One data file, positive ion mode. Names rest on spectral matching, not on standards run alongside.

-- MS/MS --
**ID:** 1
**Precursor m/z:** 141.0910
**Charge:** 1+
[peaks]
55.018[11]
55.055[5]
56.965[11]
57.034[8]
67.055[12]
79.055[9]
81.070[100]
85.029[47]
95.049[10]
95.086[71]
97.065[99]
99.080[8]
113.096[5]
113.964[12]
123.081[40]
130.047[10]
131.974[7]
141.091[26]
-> The ion is C8H13O2+. Estimated probability 1.00. It comes off at 1.4 min.
Assigned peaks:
141.091 C8H13O2+ precursor
113.096 C7H13O+
99.080 C6H11O+
97.065 C6H9O+
95.086 C7H11+
95.049 C6H7O+
85.029 C4H5O2+
81.070 C6H9+
79.055 C6H7+
67.055 C5H7+
57.034 C3H5O+
55.055 C4H7+
55.018 C3H3O+

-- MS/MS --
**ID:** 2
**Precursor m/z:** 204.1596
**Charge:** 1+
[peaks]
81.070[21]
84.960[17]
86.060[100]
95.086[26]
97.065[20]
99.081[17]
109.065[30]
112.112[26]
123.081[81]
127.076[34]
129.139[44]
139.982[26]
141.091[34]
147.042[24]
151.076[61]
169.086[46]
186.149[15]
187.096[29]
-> The ion is C10H22NO3+. Estimated probability 0.95. It comes off at 1.4 min.
Assigned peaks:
186.149 C10H20NO2+
141.091 C8H13O2+
127.076 C7H11O2+
109.065 C7H9O+
99.081 C6H11O+
97.065 C6H9O+
95.086 C7H11+
81.070 C6H9+

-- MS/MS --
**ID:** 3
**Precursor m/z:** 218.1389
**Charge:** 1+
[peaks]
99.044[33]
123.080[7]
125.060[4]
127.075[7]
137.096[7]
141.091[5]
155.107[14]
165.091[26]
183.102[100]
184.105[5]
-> Likely formula C10H16O4 ([M+NH4]+, ion C10H20NO4+). Estimated probability 0.99. It comes off at 1.5 min.
Assigned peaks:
183.102 C10H15O3+
165.091 C10H13O2+
155.107 C9H15O2+
141.091 C8H13O2+
137.096 C9H13O+
127.075 C7H11O2+
125.060 C7H9O2+
99.044 C5H7O2+
Possible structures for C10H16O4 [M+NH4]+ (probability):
6,9-dioxo-decanoic acid, CC(=O)CCC(=O)CCCCC(=O)O (0.18)
something else (0.82)

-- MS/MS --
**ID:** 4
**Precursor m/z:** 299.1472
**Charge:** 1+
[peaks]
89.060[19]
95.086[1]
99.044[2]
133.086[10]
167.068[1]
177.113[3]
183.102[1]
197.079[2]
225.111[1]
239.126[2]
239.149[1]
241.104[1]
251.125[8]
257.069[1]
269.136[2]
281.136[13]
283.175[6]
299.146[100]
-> Likely formula C13H24O6 ([M+Na]+, ion C13H24NaO6+). Estimated probability 0.93. It comes off at 1.5 min.
Assigned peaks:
299.146 C13H24NaO6+ precursor
281.136 C13H22NaO5+
269.136 C12H22NaO5+
251.125 C12H20NaO4+
241.104 C10H18NaO5+
239.149 C10H23O6+
239.126 C11H20NaO4+
225.111 C10H18NaO4+
197.079 C8H14NaO4+
183.102 C10H15O3+
177.113 C8H17O4+
167.068 C7H12NaO3+
99.044 C5H7O2+
95.086 C7H11+
89.060 C4H9O2+

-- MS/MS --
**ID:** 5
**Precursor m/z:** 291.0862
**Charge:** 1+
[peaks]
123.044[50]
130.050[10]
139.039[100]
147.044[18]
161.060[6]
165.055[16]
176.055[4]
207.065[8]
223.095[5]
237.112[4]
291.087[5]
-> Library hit: epicatechin; C15H14O6; [M+H]+; Oc1cc(O)c2c(c1)OC(c1ccc(O)c(O)c1)C(O)C2. Could also be 3`,4,4`,5,7-Pentahydroxyflavan (Oc1cc(O)c2c(c1)OC(c1ccc(O)c(O)c1)CC2O). It comes off at 1.5 min.
Assigned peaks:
291.087 C15H15O6+ precursor
207.065 C11H11O4+
165.055 C9H9O3+
161.060 C10H9O2+
147.044 C9H7O2+
139.039 C7H7O3+
123.044 C7H7O2+

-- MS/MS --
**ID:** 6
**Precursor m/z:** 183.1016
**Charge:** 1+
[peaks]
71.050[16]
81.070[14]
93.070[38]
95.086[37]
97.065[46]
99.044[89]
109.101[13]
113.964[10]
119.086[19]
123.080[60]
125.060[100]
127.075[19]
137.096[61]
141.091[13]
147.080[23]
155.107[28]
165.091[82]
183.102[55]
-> The ion is C10H15O3+. Estimated probability 1.00. It comes off at 1.6 min.
Assigned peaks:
183.102 C10H15O3+ precursor
165.091 C10H13O2+
155.107 C9H15O2+
147.080 C10H11O+
141.091 C8H13O2+
137.096 C9H13O+
127.075 C7H11O2+
125.060 C7H9O2+
119.086 C9H11+
109.101 C8H13+
99.044 C5H7O2+
97.065 C6H9O+
95.086 C7H11+
93.070 C7H9+
81.070 C6H9+
71.050 C4H7O+

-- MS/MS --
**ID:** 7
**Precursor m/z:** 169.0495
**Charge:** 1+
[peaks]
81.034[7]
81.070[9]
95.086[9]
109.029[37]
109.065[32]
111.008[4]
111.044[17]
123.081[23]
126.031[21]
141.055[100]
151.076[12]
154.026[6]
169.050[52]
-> The ion is C8H9O4+. Estimated probability 1.00. It comes off at 1.6 min.
Assigned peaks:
169.050 C8H9O4+ precursor
141.055 C7H9O3+
126.031 C6H6O3+•
111.044 C6H7O2+
111.008 C5H3O3+
109.029 C6H5O2+
81.070 C6H9+
81.034 C5H5O+

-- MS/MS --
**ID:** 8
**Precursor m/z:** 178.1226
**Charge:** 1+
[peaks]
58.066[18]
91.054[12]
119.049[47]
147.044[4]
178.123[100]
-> The ion is C11H16NO+. Estimated probability 1.00. It comes off at 1.6 min.
Assigned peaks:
178.123 C11H16NO+ precursor
119.049 C8H7O+
91.054 C7H7+
58.066 C3H8N+
Possible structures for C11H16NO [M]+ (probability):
(2-formylphenyl)methyl-trimethylazanium, C[N+](C)(C)Cc1ccccc1C=O (0.16)
trimethyl(phenacyl)azanium, C[N+](C)(C)CC(=O)c1ccccc1 (0.09)
(3-formylphenyl)methyl-trimethylazanium, C[N+](C)(C)Cc1cccc(C=O)c1 (0.06)
something else (0.69)

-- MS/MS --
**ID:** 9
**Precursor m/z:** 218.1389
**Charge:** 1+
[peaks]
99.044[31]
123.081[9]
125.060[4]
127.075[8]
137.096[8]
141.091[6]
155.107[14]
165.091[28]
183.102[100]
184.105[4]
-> Likely formula C10H16O4 ([M+NH4]+, ion C10H20NO4+). Estimated probability 0.99. It comes off at 1.6 min.
Assigned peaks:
183.102 C10H15O3+
165.091 C10H13O2+
155.107 C9H15O2+
141.091 C8H13O2+
137.096 C9H13O+
127.075 C7H11O2+
125.060 C7H9O2+
99.044 C5H7O2+
Possible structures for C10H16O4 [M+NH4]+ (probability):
6,9-dioxo-decanoic acid, CC(=O)CCC(=O)CCCCC(=O)O (0.18)
something else (0.82)

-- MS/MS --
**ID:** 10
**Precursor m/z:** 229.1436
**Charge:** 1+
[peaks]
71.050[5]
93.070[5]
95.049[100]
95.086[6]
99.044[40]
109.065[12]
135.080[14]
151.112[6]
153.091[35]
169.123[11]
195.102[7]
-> Likely formula C12H20O4 ([M+H]+, ion C12H21O4+). Estimated probability 0.95. It comes off at 1.7 min.
Assigned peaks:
195.102 C11H15O3+
169.123 C10H17O2+
153.091 C9H13O2+
151.112 C10H15O+
109.065 C7H9O+
99.044 C5H7O2+
95.086 C7H11+
95.049 C6H7O+
93.070 C7H9+
71.050 C4H7O+

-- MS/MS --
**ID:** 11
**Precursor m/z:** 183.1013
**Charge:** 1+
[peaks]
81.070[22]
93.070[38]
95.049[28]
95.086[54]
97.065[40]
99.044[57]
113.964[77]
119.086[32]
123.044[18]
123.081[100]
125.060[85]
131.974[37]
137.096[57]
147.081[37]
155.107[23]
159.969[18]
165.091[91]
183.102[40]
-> The ion is C10H15O3+. Estimated probability 1.00. It comes off at 1.8 min.
Assigned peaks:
183.102 C10H15O3+ precursor
165.091 C10H13O2+
155.107 C9H15O2+
147.081 C10H11O+
137.096 C9H13O+
125.060 C7H9O2+
123.044 C7H7O2+
119.086 C9H11+
99.044 C5H7O2+
97.065 C6H9O+
95.086 C7H11+
95.049 C6H7O+
93.070 C7H9+
81.070 C6H9+

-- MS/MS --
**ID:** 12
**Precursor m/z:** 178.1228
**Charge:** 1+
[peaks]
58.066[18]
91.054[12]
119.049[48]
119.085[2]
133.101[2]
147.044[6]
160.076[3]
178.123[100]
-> The ion is C11H16NO+. Estimated probability 1.00. It comes off at 1.8 min.
Assigned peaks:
178.123 C11H16NO+ precursor
119.085 C9H11+
119.049 C8H7O+
91.054 C7H7+
58.066 C3H8N+
Possible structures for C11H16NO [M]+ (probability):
(2-formylphenyl)methyl-trimethylazanium, C[N+](C)(C)Cc1ccccc1C=O (0.16)
trimethyl(phenacyl)azanium, C[N+](C)(C)CC(=O)c1ccccc1 (0.09)
(3-formylphenyl)methyl-trimethylazanium, C[N+](C)(C)Cc1cccc(C=O)c1 (0.06)
something else (0.69)

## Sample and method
Sample origin: Homo sapiens
Instrument: Q Exactive
Extract: ethanol-water (9:1)
Material: nasal cavity
Method: C18 positive ESI, Q Exactive
Clinical group: healthy
Project: Amerindians UrbanizationGradient
MassIVE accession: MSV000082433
